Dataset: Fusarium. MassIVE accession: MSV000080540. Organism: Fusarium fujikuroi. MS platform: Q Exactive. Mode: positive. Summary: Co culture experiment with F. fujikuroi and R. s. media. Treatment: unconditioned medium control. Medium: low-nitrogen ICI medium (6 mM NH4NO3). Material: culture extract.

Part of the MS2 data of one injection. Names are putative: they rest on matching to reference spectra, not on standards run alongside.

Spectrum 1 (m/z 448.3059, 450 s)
MEDIUM [5-20%]: m/z 159.1169 [C12H15+]; 199.1485 [C15H19+]; 209.1336 [C16H17+]; 211.1483 [C16H19+]; 227.1788 [C17H23+]; 241.1948 [C18H25+]; 320.2463
TALL [above 20% of base peak]: m/z 76.0403 [C2H6NO2+]; 135.0809 [C9H11O+]; 158.0814 [C7H12NO3+]; 209.1175 [C12H17O3+]; 213.1641 [C16H21+]; 227.1433 [C16H19O+]; 319.2423 [C24H31+]; 337.2527 [C24H33O+]; 338.2560; 412.2848 [C26H38NO3+]; 413.2881
Call: Ion formula C26H42NO5+; adduct and structure open. Class: Steroids and steroid derivatives. Confidence 1.00.

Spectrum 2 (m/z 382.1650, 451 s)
MEDIUM [5-20%]: m/z 117.0548 [C5H9O3+]; 253.1224 [C17H17O2+]
TALL [above 20% of base peak]: m/z 73.0659 [C4H9O+]; 101.0606 [C5H9O2+]; 105.0706 [C8H9+]; 115.0757 [C6H11O2+]; 121.0653 [C8H9O+]; 161.0597 [C10H9O2+]; 185.1331 [C14H17+]; 203.1799; 211.1118 [C15H15O+]; 213.1279 [C15H17O+]; 239.1069 [C16H15O2+]; 308.1654 [C20H22NO2+]; 336.1594 [C21H22NO3+]; 337.1656; 364.1536 [C22H22NO4+]; 382.1614
Call: Ion formula probably C22H24NO5+. Confidence 0.82.

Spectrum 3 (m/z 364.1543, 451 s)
MEDIUM [5-20%]: m/z 97.1020 [C7H13+]; 111.0446 [C6H7O2+]; 129.0550 [C6H9O3+]; 143.0706 [C7H11O3+]; 239.1064 [C16H15O2+]; 263.1065 [C18H15O2+]; 306.1484 [C20H20NO2+]; 318.1488 [C21H20NO2+]; 336.1595 [C21H22NO3+]
TALL [above 20% of base peak]: m/z 73.0659 [C4H9O+]; 101.0604 [C5H9O2+]; 105.0705 [C8H9+]; 115.0758 [C6H11O2+]; 121.0655 [C8H9O+]; 129.0915 [C7H13O2+]; 293.1540 [C20H21O2+]; 338.0143; 364.1528 [C22H22NO4+ precursor]
Call: Ion formula probably C22H22NO4+. Confidence 0.90.

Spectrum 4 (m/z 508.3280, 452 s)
MEDIUM [5-20%]: m/z 159.1170 [C12H15+]; 196.0608 [C9H10NO4+]; 199.1485 [C15H19+]; 209.1329 [C16H17+]; 211.1487 [C16H19+]; 213.1640 [C16H21+]; 225.1641 [C17H21+]; 227.1790 [C17H23+]; 241.1951 [C18H25+]; 320.2456
TALL [above 20% of base peak]: m/z 76.0403 [C2H6NO2+]; 158.0813 [C7H12NO3+]; 227.1432 [C16H19O+]; 319.2422; 337.2527; 338.2560; 412.2846 [C26H38NO3+]; 413.2881
Call: Likely formula C28H45NO7 ([M+H]+, ion C28H46NO7+). Class: Steroids and steroid derivatives. Confidence 0.93.

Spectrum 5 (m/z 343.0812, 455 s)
MEDIUM [5-20%]: m/z 101.0605; 105.0706 [C8H9+]; 107.0862; 121.1017; 152.0426; 165.0912; 203.1798; 297.0757 [C17H13O5+]; 299.1644; 301.0709 [C16H13O6+]; 326.0743; 341.0580; 343.0820 [C18H15O7+ precursor]
TALL [above 20% of base peak]: m/z 149.1328; 151.0392 [C8H7O3+]; 153.0183 [C7H5O4+]; 191.0706 [C11H11O3+]; 325.0710 [C18H13O6+]
Call: Likely formula C18H14O7 ([M+H]+, ion C18H15O7+). Confidence 0.82.

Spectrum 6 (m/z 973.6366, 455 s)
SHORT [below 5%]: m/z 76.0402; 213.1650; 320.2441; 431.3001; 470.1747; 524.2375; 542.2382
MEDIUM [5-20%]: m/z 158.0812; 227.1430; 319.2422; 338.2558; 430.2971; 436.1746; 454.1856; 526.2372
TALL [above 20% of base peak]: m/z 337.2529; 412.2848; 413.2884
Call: No annotation.

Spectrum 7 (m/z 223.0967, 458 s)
MEDIUM [5-20%]: m/z 93.0707 [C7H9+]; 107.0862 [C8H11+]; 109.0289 [C6H5O2+]; 121.0289 [C7H5O2+]; 121.0652 [C8H9O+]; 135.1172 [C10H15+]; 136.0843; 139.0757 [C8H11O2+]; 155.9751; 156.9831; 164.0796; 177.9567; 181.0862 [C10H13O3+]; 191.0706 [C11H11O3+]; 200.9727
TALL [above 20% of base peak]: m/z 135.0809 [C9H11O+]; 163.0755 [C10H11O2+]; 223.0965 [C12H15O4+ precursor]
Call: Ion formula C12H15O4+; adduct and structure open. Confidence 1.00.

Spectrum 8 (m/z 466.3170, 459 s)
MEDIUM [5-20%]: m/z 135.0809; 158.0813 [C7H12NO3+]; 159.1170 [C12H15+]; 199.1484 [C15H19+]; 209.1334 [C16H17+]; 213.1642 [C16H21+]; 225.1640 [C17H21+]; 227.1433 [C16H19O+]; 227.1785; 241.1953 [C18H25+]; 320.2459
TALL [above 20% of base peak]: m/z 76.0403 [C2H6NO2+]; 209.1173; 319.2423 [C24H31+]; 337.2527 [C24H33O+]; 338.2561; 412.2846 [C26H38NO3+]; 413.2879
Call: Tentative: glycocholic acid (C26H43NO6, [M+H]+), CC(CCC(=O)NCC(=O)O)C1CCC2C3C(O)CC4CC(O)CCC4(C)C3CC(O)C12C, or a close isomer.

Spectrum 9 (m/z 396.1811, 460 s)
TALL [above 20% of base peak]: m/z 105.0706 [C8H9+]; 121.0652 [C8H9O+]; 170.0451 [C7H8NO4+]; 185.1330 [C14H17+]; 211.1122 [C15H15O+]; 239.1063 [C16H15O2+]; 263.1069 [C18H15O2+]; 265.1225 [C18H17O2+]; 300.1384 [C21H18NO+]; 303.1376 [C21H19O2+]; 308.1644 [C20H22NO2+]; 316.1343 [C21H18NO2+]; 318.1492 [C21H20NO2+]; 319.1590 [C21H21NO2+•]; 336.1596 [C21H22NO3+]; 337.1654; 346.1443 [C22H20NO3+]; 364.1543 [C22H22NO4+]
Call: Ion formula C23H26NO5+; adduct and structure open. Confidence 0.98.

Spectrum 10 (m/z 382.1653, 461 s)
MEDIUM [5-20%]: m/z 101.0605 [C5H9O2+]; 115.0757 [C6H11O2+]; 121.0653 [C8H9O+]; 151.0391 [C8H7O3+]; 175.0756 [C11H11O2+]; 231.1137; 253.1229 [C17H17O2+]; 306.1493 [C20H20NO2+]; 354.1703 [C21H24NO4+]; 364.1540 [C22H22NO4+]
TALL [above 20% of base peak]: m/z 105.0706 [C8H9+]; 185.1331 [C14H17+]; 203.0706 [C12H11O3+]; 211.1124 [C15H15O+]; 213.1281 [C15H17O+]; 239.1072 [C16H15O2+]; 336.1597 [C21H22NO3+]; 382.1638 [C22H24NO5+ precursor]
Call: Ion formula probably C22H24NO5+. Confidence 0.82.

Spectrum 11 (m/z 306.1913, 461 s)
SHORT [below 5%]: m/z 71.0866; 83.0864 [C6H11+]; 93.0707; 116.0791; 121.0653; 158.0602; 160.0759; 272.1580
MEDIUM [5-20%]: m/z 106.0739; 111.0810 [C7H11O+]; 130.0656; 139.0757 [C8H11O2+]
TALL [above 20% of base peak]: m/z 73.0658 [C4H9O+]; 101.0605 [C5H9O2+]; 105.0706 [C8H9+]; 115.0758 [C6H11O2+]; 129.0916 [C7H13O2+]; 271.1541 [C14H23O5+]
Call: Likely formula C14H24O6 ([M+NH4]+, ion C14H28NO6+). Confidence 0.95.

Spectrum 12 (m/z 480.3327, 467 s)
MEDIUM [5-20%]: m/z 126.0224; 199.1481 [C15H19+]; 209.1329 [C16H17+]; 213.1640 [C16H21+]; 225.1637 [C17H21+]; 227.1433 [C16H19O+]; 227.1786; 320.2461; 339.2656; 444.3108 [C27H42NO4+]; 464.2828
TALL [above 20% of base peak]: m/z 90.0558 [C3H8NO2+]; 172.0969 [C8H14NO3+]; 319.2422 [C24H31+]; 337.2526 [C24H33O+]; 338.2559; 426.3001 [C27H40NO3+]; 427.3037
Call: Neutral formula C27H45NO6 ([M+H]+); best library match Ala-CA, SMILES CC(NC(=O)CCC(C)C1CCC2C3C(O)CC4CC(O)CCC4(C)C3CC(O)C12C)C(=O)O.

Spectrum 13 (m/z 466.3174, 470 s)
MEDIUM [5-20%]: m/z 135.0808; 158.0813 [C7H12NO3+]; 159.1172 [C12H15+]; 199.1484 [C15H19+]; 209.1168; 209.1330 [C16H17+]; 213.1642 [C16H21+]; 227.1786; 241.1946 [C18H25+]; 320.2455; 430.2943 [C26H40NO4+]
TALL [above 20% of base peak]: m/z 76.0403 [C2H6NO2+]; 227.1434 [C16H19O+]; 319.2424 [C24H31+]; 337.2527 [C24H33O+]; 338.2563; 412.2846 [C26H38NO3+]; 413.2877
Call: Tentative: glycocholic acid (C26H43NO6, [M+H]+), CC(CCC(=O)NCC(=O)O)C1CCC2C3C(O)CC4CC(O)CCC4(C)C3CC(O)C12C, or a close isomer.

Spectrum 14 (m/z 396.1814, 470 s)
MEDIUM [5-20%]: m/z 101.0605 [C5H9O2+]; 121.0655 [C8H9O+]; 170.0449 [C7H8NO4+]; 185.1328 [C14H17+]; 213.1274 [C15H17O+]; 239.1075 [C16H15O2+]; 265.1227 [C18H17O2+]; 306.1488 [C20H20NO2+]; 308.1646 [C20H22NO2+]; 319.1567 [C18H23O5+]; 346.1442 [C22H20NO3+]; 364.1539 [C22H22NO4+]
TALL [above 20% of base peak]: m/z 105.0707 [C8H9+]; 211.1120 [C15H15O+]; 263.1066 [C18H15O2+]; 264.1107; 318.1494 [C21H20NO2+]; 336.1598 [C21H22NO3+]
Call: Likely formula C23H25NO5 ([M+H]+, ion C23H26NO5+). Confidence 0.78.

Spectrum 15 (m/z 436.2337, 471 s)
SHORT [below 5%]: m/z 101.0605 [C5H9O2+]; 118.0585; 121.0653 [C8H9O+]; 139.0756 [C8H11O2+]; 191.1066 [C12H15O2+]
MEDIUM [5-20%]: m/z 71.0865 [C5H11+]; 105.0705 [C8H9+]; 109.0290 [C6H5O2+]; 153.0550 [C8H9O3+]; 165.0911 [C10H13O2+]; 173.0964 [C12H13O+]; 181.0861 [C10H13O3+]; 210.1212; 251.1281 [C14H19O4+]; 273.1337 [C13H21O6+]
TALL [above 20% of base peak]: m/z 117.0550 [C5H9O3+]; 135.0809 [C9H11O+]; 209.1175 [C12H17O3+]
Call: Likely formula C23H30O7 ([M+NH4]+, ion C23H34NO7+). Confidence 0.95.
Structure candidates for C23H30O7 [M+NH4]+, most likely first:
  CC(=O)OCC(O)COc1ccc(C(C)(C)c2ccc(OCC(O)CO)cc2)cc1 (in silico) (0.20)
  CC(=O)OC(CO)COc1ccc(C(C)(C)c2ccc(OCC(O)CO)cc2)cc1 (in silico) (0.04)
  something else (0.76)

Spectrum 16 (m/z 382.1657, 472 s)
MEDIUM [5-20%]: m/z 354.1701 [C21H24NO4+]
TALL [above 20% of base peak]: m/z 97.1020 [C7H13+]; 101.0604 [C5H9O2+]; 105.0706 [C8H9+]; 115.0757 [C6H11O2+]; 121.0652 [C8H9O+]; 151.0393 [C8H7O3+]; 159.1171 [C12H15+]; 175.1332; 183.1173 [C14H15+]; 185.1325 [C14H17+]; 211.1122 [C15H15O+]; 213.1276 [C15H17O+]; 239.1069 [C16H15O2+]; 240.1095; 304.1329 [C20H18NO2+]; 336.1594 [C21H22NO3+]; 382.1636 [C22H24NO5+ precursor]
Call: Ion formula probably C22H24NO5+. Confidence 0.82.

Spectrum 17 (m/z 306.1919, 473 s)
SHORT [below 5%]: m/z 71.0865 [C5H11+]; 85.0293 [C4H5O2+]; 93.0708 [C7H9+]; 102.0639; 115.0758 [C6H11O2+]; 119.0529; 130.0947; 142.0326
MEDIUM [5-20%]: m/z 73.0658 [C4H9O+]; 83.0864 [C6H11+]; 106.0739; 111.0810 [C7H11O+]; 139.0759 [C8H11O2+]; 272.1576
TALL [above 20% of base peak]: m/z 101.0605 [C5H9O2+]; 105.0706 [C8H9+]; 129.0915 [C7H13O2+]; 271.1541 [C14H23O5+]
Call: Likely formula C14H24O6 ([M+NH4]+, ion C14H28NO6+). Confidence 0.96.

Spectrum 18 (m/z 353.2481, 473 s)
MEDIUM [5-20%]: m/z 135.1172 [C10H15+]; 197.0812; 227.1431 [C16H19O+]; 254.1621; 311.2005 [C21H27O2+]; 318.2301; 336.2407
TALL [above 20% of base peak]: m/z 225.1639 [C17H21+]; 235.1481 [C18H19+]; 245.1537 [C16H21O2+]; 253.1587 [C18H21O+]; 271.1693 [C18H23O2+]; 272.1727; 285.1851 [C19H25O2+]; 297.1852 [C20H25O2+]; 317.2267 [C24H29+]; 335.2371 [C24H31O+]; 353.2478 [C24H33O2+ precursor]
Call: Ion formula C24H33O2+; adduct and structure open. Class: Steroids and steroid derivatives. Possibly formed in the source. Confidence 0.99.

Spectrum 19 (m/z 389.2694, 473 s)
MEDIUM [5-20%]: m/z 71.0865 [C5H11+]; 95.0863 [C7H11+]; 209.1328 [C16H17+]; 225.1637 [C17H21+]; 227.1430 [C16H19O+]; 235.1483; 253.1586; 271.1691 [C18H23O2+]; 318.2300; 372.2612
TALL [above 20% of base peak]: m/z 149.0235 [C8H5O3+]; 245.1536 [C16H21O2+]; 317.2266 [C24H29+]; 335.2369 [C24H31O+]; 336.2404; 353.2474 [C24H33O2+]; 354.2508; 371.2579 [C24H35O3+]
Call: Ion formula C24H37O4+; adduct and structure open. Class: Steroids and steroid derivatives. Confidence 1.00.

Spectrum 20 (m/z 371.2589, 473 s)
MEDIUM [5-20%]: m/z 105.0705 [C8H9+]; 121.0653; 157.1013 [C12H13+]; 159.1170 [C12H15+]; 197.1327 [C15H17+]; 209.1328 [C16H17+]; 211.1484 [C16H19+]; 225.1638 [C17H21+]; 227.1431 [C16H19O+]; 241.1587 [C17H21O+]; 253.1588; 311.2013 [C21H27O2+]; 317.2267 [C24H29+]; 336.2405
TALL [above 20% of base peak]: m/z 335.2370 [C24H31O+]; 353.2475 [C24H33O2+]; 354.2510; 371.2580 [C24H35O3+ precursor]
Call: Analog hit: 3alpha,6beta,7beta,12alpha-Tetrahydroxy-5beta-cholan-24-oic Acid | CC(CCC(=O)O)C1CCC2C3C(O)C(O)C4CC(O)CCC4(C)C3CC(O)C12C | [M+H-2H2O]+ | delta -18.0106 | -H2O. Ion formula C24H35O3+. The scaffold is a hypothesis. Possibly an in-source product of 19.

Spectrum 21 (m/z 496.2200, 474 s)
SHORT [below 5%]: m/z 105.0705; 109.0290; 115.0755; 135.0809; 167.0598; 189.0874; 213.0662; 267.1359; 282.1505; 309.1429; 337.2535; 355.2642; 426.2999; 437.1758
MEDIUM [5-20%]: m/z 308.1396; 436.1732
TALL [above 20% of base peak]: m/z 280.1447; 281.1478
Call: Not annotated.

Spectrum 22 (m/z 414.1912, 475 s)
MEDIUM [5-20%]: m/z 170.0450 [C7H8NO4+]; 188.0561 [C7H10NO5+]; 212.1162; 213.1277 [C15H17O+]; 237.1275 [C17H17O+]; 318.1487 [C21H20NO2+]; 334.1439 [C21H20NO3+]; 346.1443 [C22H20NO3+]; 355.1732
TALL [above 20% of base peak]: m/z 185.1330 [C14H17+]; 211.1121 [C15H15O+]; 239.1068 [C16H15O2+]; 265.1227 [C18H17O2+]; 336.1597 [C21H22NO3+]; 337.1656; 354.1700 [C21H24NO4+]; 364.1547 [C22H22NO4+]; 382.1653 [C22H24NO5+]
Call: Likely formula C23H27NO6 ([M+H]+, ion C23H28NO6+). Confidence 0.90.

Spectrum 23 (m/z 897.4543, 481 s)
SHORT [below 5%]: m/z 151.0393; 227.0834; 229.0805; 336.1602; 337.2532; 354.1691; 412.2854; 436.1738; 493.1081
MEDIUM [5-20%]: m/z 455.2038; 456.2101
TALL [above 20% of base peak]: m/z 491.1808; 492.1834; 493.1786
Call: Unassigned.

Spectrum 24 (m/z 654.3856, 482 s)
MEDIUM [5-20%]: m/z 73.0657 [C4H9O+]; 101.0605 [C5H9O2+]; 135.0805 [C9H11O+]; 151.0391 [C8H7O3+]; 158.0813 [C7H12NO3+]; 207.1020 [C12H15O3+]; 209.1331 [C16H17+]; 213.1632 [C16H21+]; 227.1432 [C16H19O+]; 436.1707; 466.3298 [C27H46O6+•]
TALL [above 20% of base peak]: m/z 115.0757 [C6H11O2+]; 189.0762 [C8H13O5+]; 319.2427 [C24H31+]; 337.2530 [C24H33O+]; 338.2572; 412.2845 [C26H38NO3+]; 413.2897
Call: Likely formula C34H55NO11 ([M+H]+, ion C34H56NO11+). Class: Steroids and steroid derivatives. Confidence 0.91.

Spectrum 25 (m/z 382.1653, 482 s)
MEDIUM [5-20%]: m/z 73.0658 [C4H9O+]; 101.0604 [C5H9O2+]; 163.0757 [C10H11O2+]; 205.0867 [C12H13O3+]; 213.1282 [C15H17O+]; 238.0980; 263.1063 [C18H15O2+]; 265.1216 [C18H17O2+]; 354.1701 [C21H24NO4+]; 364.1541 [C22H22NO4+]
TALL [above 20% of base peak]: m/z 105.0706 [C8H9+]; 121.0653 [C8H9O+]; 151.0392 [C8H7O3+]; 211.1123 [C15H15O+]; 233.0808 [C13H13O4+]; 239.1065 [C16H15O2+]; 336.1599 [C21H22NO3+]; 382.1622 [C22H24NO5+ precursor]
Call: Ion formula C22H24NO5+; adduct and structure open. Confidence 0.97.

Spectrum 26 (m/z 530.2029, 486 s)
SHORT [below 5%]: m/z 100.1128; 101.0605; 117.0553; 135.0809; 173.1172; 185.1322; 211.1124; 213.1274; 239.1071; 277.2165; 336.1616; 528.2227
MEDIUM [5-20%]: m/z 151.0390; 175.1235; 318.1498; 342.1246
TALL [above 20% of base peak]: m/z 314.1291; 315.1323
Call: No confident match or formula.

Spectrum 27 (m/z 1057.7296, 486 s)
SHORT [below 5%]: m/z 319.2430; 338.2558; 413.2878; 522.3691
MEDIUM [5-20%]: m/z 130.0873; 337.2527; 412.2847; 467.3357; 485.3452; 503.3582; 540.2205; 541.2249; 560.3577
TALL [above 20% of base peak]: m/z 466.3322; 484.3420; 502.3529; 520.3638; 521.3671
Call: Not annotated.

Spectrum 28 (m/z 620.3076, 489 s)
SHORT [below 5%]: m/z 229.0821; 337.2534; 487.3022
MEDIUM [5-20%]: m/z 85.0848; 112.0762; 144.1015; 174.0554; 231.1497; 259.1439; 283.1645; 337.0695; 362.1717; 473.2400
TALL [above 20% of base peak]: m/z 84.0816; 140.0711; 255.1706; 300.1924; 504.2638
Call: No confident match or formula.

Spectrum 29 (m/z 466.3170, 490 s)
MEDIUM [5-20%]: m/z 101.0604; 158.0813 [C7H12NO3+]; 159.1172 [C12H15+]; 199.1490 [C15H19+]; 209.1342 [C16H17+]; 213.1639 [C16H21+]; 227.1433 [C16H19O+]; 227.1791 [C17H23+]; 320.2456; 431.2983
TALL [above 20% of base peak]: m/z 76.0403 [C2H6NO2+]; 319.2423 [C24H31+]; 337.2526 [C24H33O+]; 338.2561; 355.2632 [C24H35O2+]; 412.2846 [C26H38NO3+]; 413.2880; 430.2956 [C26H40NO4+]
Call: Level 3: C26H43NO6 | [M+H]+ | glycocholic acid or isomer | CC(CCC(=O)NCC(=O)O)C1CCC2C3C(O)CC4CC(O)CCC4(C)C3CC(O)C12C Could also be glycohyocholic acid (CC(CCC(=O)NCC(=O)O)C1CCC2C3C(O)C(O)C4CC(O)CCC4(C)C3CCC12C). Belongs to Lipids and lipid-like molecules / Steroids and steroid derivatives.
